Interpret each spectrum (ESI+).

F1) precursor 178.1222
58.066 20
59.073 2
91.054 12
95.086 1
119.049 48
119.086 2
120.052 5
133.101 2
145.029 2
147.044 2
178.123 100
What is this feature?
The ion is C11H16NO+. tR 246 s.
Structure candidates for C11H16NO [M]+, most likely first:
  (3-formylphenyl)methyl-trimethylazanium, C[N+](C)(C)Cc1cccc(C=O)c1 (0.34)
  (2-formylphenyl)methyl-trimethylazanium, C[N+](C)(C)Cc1ccccc1C=O (0.27)
  trimethyl(phenacyl)azanium, C[N+](C)(C)CC(=O)c1ccccc1 (0.16)
  (4-formylphenyl)methyl-trimethylazanium, C[N+](C)(C)Cc1ccc(C=O)cc1 (0.04)
  other (0.19)
Peak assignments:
  m/z 178.123 precursor
  m/z 119.049 C8H7O+ (loss of C3H9N)
  m/z 91.054 C7H7+ (loss of C4H9NO)
  m/z 58.066 C3H8N+

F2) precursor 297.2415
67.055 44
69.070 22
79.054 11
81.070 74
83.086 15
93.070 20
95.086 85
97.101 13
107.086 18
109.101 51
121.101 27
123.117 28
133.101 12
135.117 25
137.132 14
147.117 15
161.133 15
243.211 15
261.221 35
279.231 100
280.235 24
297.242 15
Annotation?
The ion is C18H33O3+. tR 225 s.
Peak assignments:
  m/z 297.242 precursor
  m/z 279.231 C18H31O2+ (loss of H2O)
  m/z 261.221 C18H29O+ (loss of 2 H2O)
  m/z 243.211 C18H27+ (loss of 3 H2O)
  m/z 161.133 C12H17+
  m/z 147.117 C11H15+
  m/z 137.132 C10H17+
  m/z 135.117 C10H15+
  m/z 123.117 C9H15+
  m/z 109.101 C8H13+
  m/z 107.086 C8H11+
  m/z 97.101 C7H13+
  m/z 95.086 C7H11+
  m/z 93.070 C7H9+
  m/z 83.086 C6H11+
  m/z 81.070 C6H9+
  m/z 79.054 C6H7+
  m/z 69.070 C5H9+
  m/z 67.055 C5H7+

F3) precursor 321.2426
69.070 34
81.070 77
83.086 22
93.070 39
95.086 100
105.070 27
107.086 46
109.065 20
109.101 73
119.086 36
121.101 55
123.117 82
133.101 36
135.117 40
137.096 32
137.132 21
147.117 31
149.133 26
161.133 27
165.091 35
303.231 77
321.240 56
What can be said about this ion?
C20H33O3+; most likely C20H32O3 as [M+H]+. No structure assigned. tR 214 s.
Structure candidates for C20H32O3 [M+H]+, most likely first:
  6-Oxocativic acid, CC1=CC(=O)C2C(C)(C)CCCC2(C)C1CCC(C)CC(=O)O (0.30)
  CC1(C)CCCC2(C)C1CCC1(C3C4OCCC3C(O)O4)CC21 (0.04)
  other (0.66)
Peak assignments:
  m/z 321.240 precursor
  m/z 303.231 C20H31O2+ (loss of H2O)
  m/z 165.091 C10H13O2+
  m/z 161.133 C12H17+
  m/z 149.133 C11H17+
  m/z 147.117 C11H15+
  m/z 137.132 C10H17+
  m/z 137.096 C9H13O+
  m/z 135.117 C10H15+
  m/z 123.117 C9H15+
  m/z 119.086 C9H11+
  m/z 109.101 C8H13+
  m/z 109.065 C7H9O+
  m/z 107.086 C8H11+
  m/z 105.070 C8H9+
  m/z 95.086 C7H11+
  m/z 93.070 C7H9+
  m/z 83.086 C6H11+
  m/z 81.070 C6H9+
  m/z 69.070 C5H9+

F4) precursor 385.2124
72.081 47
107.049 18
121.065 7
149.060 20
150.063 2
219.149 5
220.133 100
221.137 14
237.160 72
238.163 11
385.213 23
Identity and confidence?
The ion is C22H29N2O4+. tR 170 s.
Peak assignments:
  m/z 385.213 precursor
  m/z 237.160 C13H21N2O2+
  m/z 220.133 C13H18NO2+
  m/z 219.149 C13H19N2O+
  m/z 149.060 C9H9O2+
  m/z 121.065 C8H9O+
  m/z 107.049 C7H7O+
  m/z 72.081 C4H10N+

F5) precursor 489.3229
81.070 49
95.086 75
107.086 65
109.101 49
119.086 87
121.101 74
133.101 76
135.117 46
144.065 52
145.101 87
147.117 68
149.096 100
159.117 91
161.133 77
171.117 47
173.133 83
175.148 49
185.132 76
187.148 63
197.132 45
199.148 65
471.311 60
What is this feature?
C29H45O6+; most likely C29H44O6 as [M+H]+. No structure assigned. tR 226 s.
Structure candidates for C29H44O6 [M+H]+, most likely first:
  CC1(C)CCC2(C(=O)O)CCC3=C(CCC4C3(C)CCC3C4(C)CC(O)C(O)C3(C)C(=O)O)C2C1 (0.13)
  other (0.87)
Peak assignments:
  m/z 471.311 C29H43O5+ (loss of H2O)
  m/z 199.148 C15H19+
  m/z 197.132 C15H17+
  m/z 187.148 C14H19+
  m/z 185.132 C14H17+
  m/z 175.148 C13H19+
  m/z 173.133 C13H17+
  m/z 171.117 C13H15+
  m/z 161.133 C12H17+
  m/z 159.117 C12H15+
  m/z 149.096 C10H13O+
  m/z 147.117 C11H15+
  m/z 145.101 C11H13+
  m/z 135.117 C10H15+
  m/z 119.086 C9H11+
  m/z 109.101 C8H13+
  m/z 107.086 C8H11+
  m/z 95.086 C7H11+
  m/z 81.070 C6H9+

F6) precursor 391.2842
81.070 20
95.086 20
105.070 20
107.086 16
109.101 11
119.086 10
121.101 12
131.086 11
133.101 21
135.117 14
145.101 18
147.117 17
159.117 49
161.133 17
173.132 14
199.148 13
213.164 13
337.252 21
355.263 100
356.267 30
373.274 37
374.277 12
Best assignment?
The ion is C24H39O4+. Class: Steroids and steroid derivatives. tR 246 s.
Peak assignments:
  m/z 373.274 C24H37O3+ (loss of H2O)
  m/z 355.263 C24H35O2+ (loss of 2 H2O)
  m/z 337.252 C24H33O+ (loss of 3 H2O)
  m/z 213.164 C16H21+
  m/z 199.148 C15H19+
  m/z 173.132 C13H17+
  m/z 161.133 C12H17+
  m/z 159.117 C12H15+
  m/z 147.117 C11H15+
  m/z 145.101 C11H13+
  m/z 135.117 C10H15+
  m/z 131.086 C10H11+
  m/z 119.086 C9H11+
  m/z 109.101 C8H13+
  m/z 107.086 C8H11+
  m/z 105.070 C8H9+
  m/z 95.086 C7H11+
  m/z 81.070 C6H9+

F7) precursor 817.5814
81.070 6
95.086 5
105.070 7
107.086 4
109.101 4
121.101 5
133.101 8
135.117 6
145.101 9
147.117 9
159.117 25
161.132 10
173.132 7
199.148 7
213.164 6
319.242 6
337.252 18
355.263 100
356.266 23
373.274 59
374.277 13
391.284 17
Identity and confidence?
The ion is C48H81O10+. Class: Steroids and steroid derivatives. tR 244 s.
Structure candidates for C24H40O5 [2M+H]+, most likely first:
  Muricholic acid, CC(CCC(=O)O)C1CCC2C3C(O)C(O)C4CC(O)CCC4(C)C3CCC12C (0.30)
  other (0.70)
Peak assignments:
  m/z 391.284 C24H39O4+
  m/z 373.274 C24H37O3+
  m/z 355.263 C24H35O2+
  m/z 337.252 C24H33O+
  m/z 319.242 C24H31+
  m/z 213.164 C16H21+
  m/z 199.148 C15H19+
  m/z 173.132 C13H17+
  m/z 161.132 C12H17+
  m/z 159.117 C12H15+
  m/z 147.117 C11H15+
  m/z 145.101 C11H13+
  m/z 135.117 C10H15+
  m/z 109.101 C8H13+
  m/z 107.086 C8H11+
  m/z 105.070 C8H9+
  m/z 95.086 C7H11+
  m/z 81.070 C6H9+

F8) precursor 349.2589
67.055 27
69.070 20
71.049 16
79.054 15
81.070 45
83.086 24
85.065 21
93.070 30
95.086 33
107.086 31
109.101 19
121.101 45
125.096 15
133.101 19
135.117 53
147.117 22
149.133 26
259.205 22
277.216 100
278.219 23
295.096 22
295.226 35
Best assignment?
C18H37O6+; most likely C18H36O6 as [M+H]+. No structure assigned. Class: Fatty Acyls. tR 176 s.
Structure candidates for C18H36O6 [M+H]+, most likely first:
  9,10,12,13-Tetrahydroxyoctadecanoic acid, CCCCCC(O)C(O)CC(O)C(O)CCCCCCCC(=O)O (0.19)
  O=C(O)CCCCCCCC(O)CCC(O)C(O)CCCCCO (in silico) (0.05)
  other (0.76)
Peak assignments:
  m/z 295.226 C18H31O3+ (loss of 3 H2O)
  m/z 277.216 C18H29O2+ (loss of H8O4)
  m/z 259.205 C18H27O+ (loss of H10O5)
  m/z 149.133 C11H17+
  m/z 147.117 C11H15+
  m/z 135.117 C10H15+
  m/z 125.096 C8H13O+
  m/z 109.101 C8H13+
  m/z 107.086 C8H11+
  m/z 95.086 C7H11+
  m/z 93.070 C7H9+
  m/z 85.065 C5H9O+
  m/z 83.086 C6H11+
  m/z 81.070 C6H9+
  m/z 79.054 C6H7+
  m/z 71.049 C4H7O+
  m/z 69.070 C5H9+
  m/z 67.055 C5H7+

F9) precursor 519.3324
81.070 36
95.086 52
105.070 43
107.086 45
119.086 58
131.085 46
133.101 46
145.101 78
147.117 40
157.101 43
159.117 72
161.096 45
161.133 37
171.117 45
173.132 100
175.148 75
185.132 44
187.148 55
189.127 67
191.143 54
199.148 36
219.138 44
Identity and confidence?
C30H47O7+; most likely C30H46O7 as [M+H]+. No structure assigned. tR 208 s.
Peak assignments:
  m/z 219.138 C14H19O2+
  m/z 199.148 C15H19+
  m/z 191.143 C13H19O+
  m/z 189.127 C13H17O+
  m/z 187.148 C14H19+
  m/z 185.132 C14H17+
  m/z 175.148 C13H19+
  m/z 173.132 C13H17+
  m/z 171.117 C13H15+
  m/z 161.133 C12H17+
  m/z 161.096 C11H13O+
  m/z 159.117 C12H15+
  m/z 157.101 C12H13+
  m/z 147.117 C11H15+
  m/z 145.101 C11H13+
  m/z 131.085 C10H11+
  m/z 119.086 C9H11+
  m/z 107.086 C8H11+
  m/z 105.070 C8H9+
  m/z 95.086 C7H11+
  m/z 81.070 C6H9+

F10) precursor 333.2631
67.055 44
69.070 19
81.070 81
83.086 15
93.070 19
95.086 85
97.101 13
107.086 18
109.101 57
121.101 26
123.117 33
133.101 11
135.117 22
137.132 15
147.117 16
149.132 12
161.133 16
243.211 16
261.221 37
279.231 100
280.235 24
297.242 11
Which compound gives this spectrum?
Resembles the [M+H]+ spectrum of 13,14-dihydro Prostaglandin F1-alpha (CCCCCC(O)CCC1C(O)CC(O)C1CCCCCCC(=O)O, m/z 359.2792); the precursor differs by -C2H2. Ion C18H37O5+, neutral C18H36O5. Most simply C2H2 fewer, position undetermined. The formula is firmer than the structure. tR 224 s.
Peak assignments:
  m/z 297.242 C18H33O3+ (loss of 2 H2O)
  m/z 279.231 C18H31O2+ (loss of 3 H2O)
  m/z 261.221 C18H29O+ (loss of H8O4)
  m/z 243.211 C18H27+ (loss of H10O5)
  m/z 161.133 C12H17+
  m/z 149.132 C11H17+
  m/z 147.117 C11H15+
  m/z 137.132 C10H17+
  m/z 135.117 C10H15+
  m/z 123.117 C9H15+
  m/z 109.101 C8H13+
  m/z 107.086 C8H11+
  m/z 97.101 C7H13+
  m/z 95.086 C7H11+
  m/z 93.070 C7H9+
  m/z 83.086 C6H11+
  m/z 81.070 C6H9+
  m/z 69.070 C5H9+
  m/z 67.055 C5H7+

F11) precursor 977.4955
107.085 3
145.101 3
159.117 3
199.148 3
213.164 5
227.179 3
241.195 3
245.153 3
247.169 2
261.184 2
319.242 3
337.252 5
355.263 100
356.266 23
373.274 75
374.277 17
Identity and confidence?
The ion is C48H81O16S2+. Class: Steroids and steroid derivatives. tR 216 s.
Structure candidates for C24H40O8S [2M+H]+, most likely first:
  Cholic acid 3-sulfate, CC(CCC(=O)O)C1CCC2C3C(O)CC4CC(OS(=O)(=O)O)CCC4(C)C3CC(O)C12C (0.13)
  other (0.87)
Peak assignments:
  m/z 373.274 C24H37O3+
  m/z 355.263 C24H35O2+
  m/z 337.252 C24H33O+
  m/z 213.164 C16H21+

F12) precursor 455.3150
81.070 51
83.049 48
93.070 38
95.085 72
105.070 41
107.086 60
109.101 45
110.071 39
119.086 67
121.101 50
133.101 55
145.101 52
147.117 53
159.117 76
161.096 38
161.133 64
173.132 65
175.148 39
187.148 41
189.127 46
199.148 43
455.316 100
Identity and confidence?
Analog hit: enoxolone | CC1(C(=O)O)CCC2(C)CCC3(C)C(=CC(=O)C4C5(C)CCC(O)C(C)(C)C5CCC43C)C2C1 | [M+H-H2O]+ | delta +1.9793 | +O -CH2. Ion formula C29H43O4+. The link is tentative. tR 206 s.
Peak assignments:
  m/z 455.316 precursor
  m/z 199.148 C15H19+
  m/z 189.127 C13H17O+
  m/z 187.148 C14H19+
  m/z 175.148 C13H19+
  m/z 173.132 C13H17+
  m/z 161.133 C12H17+
  m/z 161.096 C11H13O+
  m/z 159.117 C12H15+
  m/z 147.117 C11H15+
  m/z 145.101 C11H13+
  m/z 119.086 C9H11+
  m/z 109.101 C8H13+
  m/z 107.086 C8H11+
  m/z 105.070 C8H9+
  m/z 95.085 C7H11+
  m/z 93.070 C7H9+
  m/z 83.049 C5H7O+
  m/z 81.070 C6H9+

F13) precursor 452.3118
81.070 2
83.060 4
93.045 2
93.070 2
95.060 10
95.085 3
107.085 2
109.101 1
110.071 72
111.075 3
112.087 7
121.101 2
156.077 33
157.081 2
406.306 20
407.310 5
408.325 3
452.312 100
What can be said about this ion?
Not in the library, but it fragments like FA 18:2 amide of histidine offset by +34.0055 = +H2O2. That gives C24H41N3O5 ([M+H]+). Likely change: two hydroxyls across a double bond. The formula is firmer than the structure. tR 206 s.
Peak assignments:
  m/z 452.312 precursor
  m/z 406.306 C23H40N3O3+ (loss of CH2O2)
  m/z 156.077 C6H10N3O2+
  m/z 112.087 C5H10N3+
  m/z 110.071 C5H8N3+
  m/z 95.085 C7H11+
  m/z 95.060 C5H7N2+
  m/z 93.045 C5H5N2+
  m/z 83.060 C4H7N2+
  m/z 81.070 C6H9+

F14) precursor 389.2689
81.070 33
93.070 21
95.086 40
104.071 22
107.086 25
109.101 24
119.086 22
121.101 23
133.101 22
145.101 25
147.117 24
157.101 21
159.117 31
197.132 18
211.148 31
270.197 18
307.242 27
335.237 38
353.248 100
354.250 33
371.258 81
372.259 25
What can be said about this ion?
The ion is C24H37O4+. tR 207 s.
Peak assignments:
  m/z 371.258 C24H35O3+ (loss of H2O)
  m/z 353.248 C24H33O2+ (loss of 2 H2O)
  m/z 335.237 C24H31O+ (loss of 3 H2O)
  m/z 307.242 C23H31+ (loss of CH6O4)
  m/z 270.197 C19H26O+•
  m/z 211.148 C16H19+
  m/z 197.132 C15H17+
  m/z 159.117 C12H15+
  m/z 157.101 C12H13+
  m/z 147.117 C11H15+
  m/z 145.101 C11H13+
  m/z 119.086 C9H11+
  m/z 109.101 C8H13+
  m/z 107.086 C8H11+
  m/z 95.086 C7H11+
  m/z 93.070 C7H9+
  m/z 81.070 C6H9+

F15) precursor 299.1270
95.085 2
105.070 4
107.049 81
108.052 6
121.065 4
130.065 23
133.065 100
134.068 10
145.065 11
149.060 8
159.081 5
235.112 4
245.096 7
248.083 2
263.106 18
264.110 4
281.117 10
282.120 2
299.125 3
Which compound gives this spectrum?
[M+H]+, C18H18O4, O=C1OCC(Cc2cccc(O)c2)C1Cc1cccc(O)c1, Enterolactone [level 2] Regioisomers cannot be ruled out by MS2. tR 184 s.
Peak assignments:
  m/z 299.125 precursor
  m/z 281.117 C18H17O3+ (loss of H2O)
  m/z 263.106 C18H15O2+ (loss of 2 H2O)
  m/z 245.096 C18H13O+ (loss of 3 H2O)
  m/z 235.112 C17H15O+ (loss of CH2O2 + H2O)
  m/z 159.081 C11H11O+
  m/z 149.060 C9H9O2+
  m/z 145.065 C10H9O+
  m/z 133.065 C9H9O+
  m/z 121.065 C8H9O+
  m/z 107.049 C7H7O+ (*Cc1cccc(O)c1)
  m/z 105.070 C8H9+

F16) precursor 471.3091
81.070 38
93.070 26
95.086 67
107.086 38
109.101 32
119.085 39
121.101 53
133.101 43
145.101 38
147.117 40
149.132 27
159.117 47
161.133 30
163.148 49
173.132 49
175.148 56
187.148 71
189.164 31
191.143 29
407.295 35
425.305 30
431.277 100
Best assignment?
C29H43O5+; most likely C29H42O5 as [M+H]+. No structure assigned. tR 242 s.
Peak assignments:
  m/z 431.277 C26H39O5+ (loss of C3H4)
  m/z 425.305 C28H41O3+ (loss of CH2O2)
  m/z 407.295 C28H39O2+ (loss of CH2O2 + H2O)
  m/z 191.143 C13H19O+
  m/z 189.164 C14H21+
  m/z 187.148 C14H19+
  m/z 175.148 C13H19+
  m/z 173.132 C13H17+
  m/z 163.148 C12H19+
  m/z 161.133 C12H17+
  m/z 159.117 C12H15+
  m/z 149.132 C11H17+
  m/z 147.117 C11H15+
  m/z 145.101 C11H13+
  m/z 119.085 C9H11+
  m/z 109.101 C8H13+
  m/z 107.086 C8H11+
  m/z 95.086 C7H11+
  m/z 93.070 C7H9+
  m/z 81.070 C6H9+

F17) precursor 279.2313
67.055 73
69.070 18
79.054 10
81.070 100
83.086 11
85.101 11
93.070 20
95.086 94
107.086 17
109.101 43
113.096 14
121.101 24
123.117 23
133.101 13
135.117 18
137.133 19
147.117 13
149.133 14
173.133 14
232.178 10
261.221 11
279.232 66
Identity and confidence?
The ion is C18H31O2+. Class: Fatty Acyls. tR 239 s.
Peak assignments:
  m/z 279.232 precursor
  m/z 261.221 C18H29O+ (loss of H2O)
  m/z 149.133 C11H17+
  m/z 147.117 C11H15+
  m/z 137.133 C10H17+
  m/z 135.117 C10H15+
  m/z 123.117 C9H15+
  m/z 113.096 C7H13O+
  m/z 109.101 C8H13+
  m/z 107.086 C8H11+
  m/z 95.086 C7H11+
  m/z 93.070 C7H9+
  m/z 85.101 C6H13+
  m/z 83.086 C6H11+
  m/z 81.070 C6H9+
  m/z 79.054 C6H7+
  m/z 69.070 C5H9+
  m/z 67.055 C5H7+

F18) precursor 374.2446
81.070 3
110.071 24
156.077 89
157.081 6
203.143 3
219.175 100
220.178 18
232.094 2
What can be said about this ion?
C21H32N3O3+; most likely C21H31N3O3 as [M+H]+. No structure assigned. Class: Carboxylic acids and derivatives. tR 174 s.
Structure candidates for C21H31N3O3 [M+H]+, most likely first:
  CC(C)(C)c1cc(CNC(Cc2cnc[nH]2)C(=O)O)cc(C(C)(C)C)c1O (in silico) (0.20)
  other (0.80)
Peak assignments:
  m/z 219.175 C15H23O+
  m/z 156.077 C6H10N3O2+
  m/z 110.071 C5H8N3+

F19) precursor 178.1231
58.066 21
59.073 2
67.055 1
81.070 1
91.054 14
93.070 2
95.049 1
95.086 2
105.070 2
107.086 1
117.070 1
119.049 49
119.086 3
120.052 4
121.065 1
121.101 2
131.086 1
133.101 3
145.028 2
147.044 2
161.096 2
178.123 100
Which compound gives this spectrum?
The ion is C11H16NO+. tR 181 s.
Structure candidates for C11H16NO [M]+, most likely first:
  (2-formylphenyl)methyl-trimethylazanium, C[N+](C)(C)Cc1ccccc1C=O (0.16)
  trimethyl(phenacyl)azanium, C[N+](C)(C)CC(=O)c1ccccc1 (0.09)
  (3-formylphenyl)methyl-trimethylazanium, C[N+](C)(C)Cc1cccc(C=O)c1 (0.06)
  other (0.69)
Peak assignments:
  m/z 178.123 precursor
  m/z 161.096 C11H13O+ (loss of NH3)
  m/z 119.086 C9H11+ (loss of C2H5NO)
  m/z 119.049 C8H7O+ (loss of C3H9N)
  m/z 105.070 C8H9+ (loss of C3H7NO)
  m/z 91.054 C7H7+ (loss of C4H9NO)
  m/z 58.066 C3H8N+

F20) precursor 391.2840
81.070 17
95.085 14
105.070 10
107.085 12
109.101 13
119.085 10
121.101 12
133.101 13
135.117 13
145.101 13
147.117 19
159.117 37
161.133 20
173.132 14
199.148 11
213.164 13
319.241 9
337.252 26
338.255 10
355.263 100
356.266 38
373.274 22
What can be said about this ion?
C24H39O4+; most likely C24H38O4 as [M+H]+. No structure assigned. Class: Steroids and steroid derivatives. tR 236 s.
Structure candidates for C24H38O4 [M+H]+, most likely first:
  3beta,6beta-Dihydroxychol-4-en-24-oic Acid, CC(CCC(=O)O)C1CCC2C3CC(O)C4=CC(O)CCC4(C)C3CCC12C (0.06)
  3beta,7beta-Dihydroxychol-5-en-24-oic Acid, CC(CCC(=O)O)C1CCC2C3C(O)C=C4CC(O)CCC4(C)C3CCC12C (0.06)
  other (0.88)
Peak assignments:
  m/z 373.274 C24H37O3+ (loss of H2O)
  m/z 355.263 C24H35O2+ (loss of 2 H2O)
  m/z 337.252 C24H33O+ (loss of 3 H2O)
  m/z 319.241 C24H31+ (loss of H8O4)
  m/z 213.164 C16H21+
  m/z 199.148 C15H19+
  m/z 173.132 C13H17+
  m/z 161.133 C12H17+
  m/z 159.117 C12H15+
  m/z 147.117 C11H15+
  m/z 145.101 C11H13+
  m/z 135.117 C10H15+
  m/z 119.085 C9H11+
  m/z 109.101 C8H13+
  m/z 107.085 C8H11+
  m/z 105.070 C8H9+
  m/z 95.085 C7H11+
  m/z 81.070 C6H9+

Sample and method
Species: Mus musculus
Mass spectrometer: Q Exactive
Preparation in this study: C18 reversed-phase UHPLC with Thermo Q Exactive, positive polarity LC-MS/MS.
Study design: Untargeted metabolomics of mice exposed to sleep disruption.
Strain: C57BL/6N
Method: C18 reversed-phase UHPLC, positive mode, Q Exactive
Treatment: sleep disruption (group not specified)
Study: ONR MouseStudy
Tags: Sleep disruption
